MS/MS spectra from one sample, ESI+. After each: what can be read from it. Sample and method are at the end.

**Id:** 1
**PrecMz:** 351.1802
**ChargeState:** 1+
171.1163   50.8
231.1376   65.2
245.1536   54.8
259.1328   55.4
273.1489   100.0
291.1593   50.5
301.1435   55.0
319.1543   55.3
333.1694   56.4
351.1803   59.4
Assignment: Composition C19H27O6+; not identified further. tR 510 s.

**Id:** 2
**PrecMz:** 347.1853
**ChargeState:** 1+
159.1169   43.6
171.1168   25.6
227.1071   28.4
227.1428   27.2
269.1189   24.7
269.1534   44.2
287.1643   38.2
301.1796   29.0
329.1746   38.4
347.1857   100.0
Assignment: Composition C20H27O5+; not identified further. tR 517 s.

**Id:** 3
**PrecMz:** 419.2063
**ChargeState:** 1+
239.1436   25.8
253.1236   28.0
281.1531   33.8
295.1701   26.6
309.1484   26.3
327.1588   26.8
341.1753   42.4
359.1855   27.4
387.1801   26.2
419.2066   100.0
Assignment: Composition C23H31O7+; not identified further. tR 518 s.
Structure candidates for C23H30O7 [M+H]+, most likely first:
Picrasin B acetate, COC1=C(C)C2CC(=O)OC3CC4C(C)CC(OC(C)=O)C(=O)C4(C)C(C1=O)C32C, p=0.08
COC1=CC(C)C2CC3OC(=O)CC4C(C)C(=O)C(OC(C)=O)C(C2(C)C1=O)C34C, p=0.04
none of these, p=0.88

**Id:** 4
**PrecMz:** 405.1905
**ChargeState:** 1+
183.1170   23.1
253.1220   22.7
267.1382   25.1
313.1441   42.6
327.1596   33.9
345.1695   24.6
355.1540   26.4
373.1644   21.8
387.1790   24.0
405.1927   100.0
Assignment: Composition C22H29O7+; not identified further. tR 522 s.

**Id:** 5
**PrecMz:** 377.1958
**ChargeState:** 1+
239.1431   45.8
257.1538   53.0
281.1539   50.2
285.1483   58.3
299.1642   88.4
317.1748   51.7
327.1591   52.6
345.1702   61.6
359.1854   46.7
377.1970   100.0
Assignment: Composition C21H29O6+; not identified further. tR 524 s.

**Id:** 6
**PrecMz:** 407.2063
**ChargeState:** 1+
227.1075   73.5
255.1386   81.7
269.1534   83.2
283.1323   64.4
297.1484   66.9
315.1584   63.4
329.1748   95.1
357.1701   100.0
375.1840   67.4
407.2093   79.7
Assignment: Likely formula C22H30O7 ([M+H]+, ion C22H31O7+). tR 528 s.

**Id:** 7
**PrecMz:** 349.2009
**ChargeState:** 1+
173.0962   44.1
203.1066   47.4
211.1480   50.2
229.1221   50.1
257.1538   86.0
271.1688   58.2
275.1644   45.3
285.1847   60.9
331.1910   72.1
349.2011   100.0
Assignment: Composition C20H29O5+; not identified further. tR 533 s.

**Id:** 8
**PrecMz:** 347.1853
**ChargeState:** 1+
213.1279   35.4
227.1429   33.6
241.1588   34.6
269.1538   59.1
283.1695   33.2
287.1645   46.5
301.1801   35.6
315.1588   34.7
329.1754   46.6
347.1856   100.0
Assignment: Composition C20H27O5+; not identified further. tR 547 s.

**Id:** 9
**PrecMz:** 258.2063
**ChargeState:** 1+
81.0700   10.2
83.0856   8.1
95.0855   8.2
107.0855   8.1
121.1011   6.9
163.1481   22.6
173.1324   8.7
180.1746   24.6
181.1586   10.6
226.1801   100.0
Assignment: Composition C14H28NO3+; not identified further. tR 548 s.

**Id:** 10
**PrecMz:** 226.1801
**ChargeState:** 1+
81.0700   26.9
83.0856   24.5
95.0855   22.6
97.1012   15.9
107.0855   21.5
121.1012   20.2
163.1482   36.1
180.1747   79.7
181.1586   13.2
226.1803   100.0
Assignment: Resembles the [M+H-H2O]+ spectrum of Brassylic acid (O=C(O)CCCCCCCCCCCC(=O)O, m/z 227.1642); the precursor differs by +HN -O. 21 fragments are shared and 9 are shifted. That gives C13H24NO2+. Suggests O replaced by NH (such as acid to amide). Treat the relationship as a lead only. Possibly an in-source product of scan 9. tR 549 s.

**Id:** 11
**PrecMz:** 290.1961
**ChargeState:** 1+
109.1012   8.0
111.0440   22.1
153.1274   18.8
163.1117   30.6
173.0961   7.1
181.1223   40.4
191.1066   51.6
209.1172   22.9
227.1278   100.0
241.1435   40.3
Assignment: Level 3: related to the [M+NH4]+ ion of 4-Oxododecanedioic acid, O=C(O)CCCCCCCC(=O)CCC(=O)O, with +C2H4 (+28.0313 Da). (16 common, 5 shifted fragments) Likely C14H24O5, observed as [M+NH4]+. The scaffold is a hypothesis. tR 550 s.

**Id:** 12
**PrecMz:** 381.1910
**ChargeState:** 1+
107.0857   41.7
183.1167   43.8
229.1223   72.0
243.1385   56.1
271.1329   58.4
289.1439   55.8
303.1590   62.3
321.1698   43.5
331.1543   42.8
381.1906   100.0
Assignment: Likely formula C20H28O7 ([M+H]+, ion C20H29O7+). tR 552 s.

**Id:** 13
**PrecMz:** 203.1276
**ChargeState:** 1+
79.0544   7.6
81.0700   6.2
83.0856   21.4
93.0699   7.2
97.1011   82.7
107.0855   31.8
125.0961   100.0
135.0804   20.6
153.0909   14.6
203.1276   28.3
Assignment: Composition C10H19O4+; not identified further. May be an in-source fragment. tR 554 s.

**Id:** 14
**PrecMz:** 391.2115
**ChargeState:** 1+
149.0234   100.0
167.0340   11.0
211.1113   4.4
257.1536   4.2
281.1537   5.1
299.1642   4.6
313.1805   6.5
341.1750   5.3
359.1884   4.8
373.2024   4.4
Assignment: Composition C22H31O6+; not identified further. tR 556 s.

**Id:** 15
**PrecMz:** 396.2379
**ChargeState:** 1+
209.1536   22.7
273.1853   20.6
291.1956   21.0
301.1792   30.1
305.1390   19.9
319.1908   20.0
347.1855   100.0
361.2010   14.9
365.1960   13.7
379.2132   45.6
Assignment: Likely formula C21H30O6 ([M+NH4]+, ion C21H34NO6+). tR 559 s.

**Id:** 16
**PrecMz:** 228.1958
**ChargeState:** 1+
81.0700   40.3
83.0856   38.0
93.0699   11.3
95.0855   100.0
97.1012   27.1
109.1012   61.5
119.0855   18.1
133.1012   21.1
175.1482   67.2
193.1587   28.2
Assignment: Composition C13H26NO2+; not identified further. Likely class: Fatty Acyls. tR 562 s.

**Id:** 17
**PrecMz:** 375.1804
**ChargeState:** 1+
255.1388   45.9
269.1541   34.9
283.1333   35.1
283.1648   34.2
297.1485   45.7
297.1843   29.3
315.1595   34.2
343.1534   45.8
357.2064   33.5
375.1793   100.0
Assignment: Composition C21H27O6+; not identified further. tR 562 s.

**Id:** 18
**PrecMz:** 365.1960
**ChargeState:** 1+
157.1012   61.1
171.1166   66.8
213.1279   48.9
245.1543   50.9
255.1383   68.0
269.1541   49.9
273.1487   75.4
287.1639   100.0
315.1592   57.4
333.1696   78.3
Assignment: Likely formula C20H28O6 ([M+H]+, ion C20H29O6+). tR 564 s.

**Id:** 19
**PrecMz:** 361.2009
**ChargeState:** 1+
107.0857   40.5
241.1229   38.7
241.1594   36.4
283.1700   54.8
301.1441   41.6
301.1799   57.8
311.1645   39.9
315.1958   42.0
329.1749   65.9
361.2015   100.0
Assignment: Composition C21H29O5+; not identified further. tR 571 s.

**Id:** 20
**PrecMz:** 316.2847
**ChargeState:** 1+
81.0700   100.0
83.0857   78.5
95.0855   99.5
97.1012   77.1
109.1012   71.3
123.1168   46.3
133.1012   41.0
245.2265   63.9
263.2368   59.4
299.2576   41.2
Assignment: Composition C18H38NO3+; not identified further. tR 572 s.

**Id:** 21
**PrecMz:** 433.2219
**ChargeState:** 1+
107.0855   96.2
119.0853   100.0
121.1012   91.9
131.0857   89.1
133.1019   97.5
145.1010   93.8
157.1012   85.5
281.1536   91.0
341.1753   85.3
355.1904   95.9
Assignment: Composition C24H33O7+; not identified further. tR 578 s.

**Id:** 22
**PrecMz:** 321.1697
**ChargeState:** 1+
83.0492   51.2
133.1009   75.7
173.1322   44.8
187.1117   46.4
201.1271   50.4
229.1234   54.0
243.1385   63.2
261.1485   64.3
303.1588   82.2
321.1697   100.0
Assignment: Likely formula C18H24O5 ([M+H]+, ion C18H25O5+). tR 579 s.

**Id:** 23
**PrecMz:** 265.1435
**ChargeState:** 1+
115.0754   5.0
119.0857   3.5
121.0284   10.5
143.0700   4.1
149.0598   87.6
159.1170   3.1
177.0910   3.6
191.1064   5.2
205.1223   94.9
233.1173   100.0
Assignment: Composition C15H21O4+; not identified further. tR 580 s.

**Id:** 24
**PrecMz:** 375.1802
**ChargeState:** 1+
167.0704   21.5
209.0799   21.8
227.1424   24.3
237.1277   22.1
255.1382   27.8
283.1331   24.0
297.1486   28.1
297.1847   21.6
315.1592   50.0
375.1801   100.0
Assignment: Composition C21H27O6+; not identified further. tR 583 s.

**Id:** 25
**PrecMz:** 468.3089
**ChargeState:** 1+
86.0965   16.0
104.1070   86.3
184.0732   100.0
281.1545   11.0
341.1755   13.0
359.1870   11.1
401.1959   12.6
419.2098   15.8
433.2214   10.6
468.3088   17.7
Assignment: LPC 14:0, C22H46NO7P, [M+H]+; lysophosphatidylcholine by its class-specific fragments. tR 584 s.

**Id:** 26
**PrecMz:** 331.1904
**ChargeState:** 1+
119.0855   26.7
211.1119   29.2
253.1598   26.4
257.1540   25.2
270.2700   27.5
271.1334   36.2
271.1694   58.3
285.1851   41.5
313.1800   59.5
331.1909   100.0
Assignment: Composition C20H27O4+; not identified further. tR 586 s.

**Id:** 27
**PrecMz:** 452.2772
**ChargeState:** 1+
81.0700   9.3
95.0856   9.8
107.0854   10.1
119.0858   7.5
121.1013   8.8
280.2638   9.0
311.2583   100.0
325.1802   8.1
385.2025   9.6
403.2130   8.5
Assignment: Level 3: LPE 16:1 | C21H42NO7P | [M+H]+. tR 591 s.

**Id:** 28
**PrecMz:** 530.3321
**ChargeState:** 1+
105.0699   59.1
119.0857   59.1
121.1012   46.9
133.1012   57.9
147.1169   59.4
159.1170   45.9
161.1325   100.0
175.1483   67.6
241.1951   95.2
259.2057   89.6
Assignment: Likely formula C27H44O9 ([M+NH4]+, ion C27H48NO9+). tR 592 s.

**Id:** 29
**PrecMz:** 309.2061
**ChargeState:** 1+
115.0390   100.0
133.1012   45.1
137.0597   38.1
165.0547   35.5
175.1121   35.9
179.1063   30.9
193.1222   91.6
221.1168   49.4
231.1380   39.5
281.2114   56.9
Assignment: Composition C18H29O4+; not identified further. tR 594 s.

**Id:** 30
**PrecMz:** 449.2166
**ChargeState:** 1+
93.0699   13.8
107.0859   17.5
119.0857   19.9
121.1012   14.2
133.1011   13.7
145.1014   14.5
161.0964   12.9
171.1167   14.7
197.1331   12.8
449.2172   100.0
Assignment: Composition C24H33O8+; not identified further. tR 596 s.

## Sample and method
Source given for the study: environmental samples
Instrument: Q Exactive
Preparation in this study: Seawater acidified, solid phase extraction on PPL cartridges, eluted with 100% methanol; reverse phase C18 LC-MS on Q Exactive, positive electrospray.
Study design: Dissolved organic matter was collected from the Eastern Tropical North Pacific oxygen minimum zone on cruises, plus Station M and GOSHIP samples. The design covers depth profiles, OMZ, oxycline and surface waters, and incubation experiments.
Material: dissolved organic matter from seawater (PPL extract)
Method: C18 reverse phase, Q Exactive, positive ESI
Extract: solid phase extraction (PPL), methanol
Study: Lab ETNP 2017 and 2018
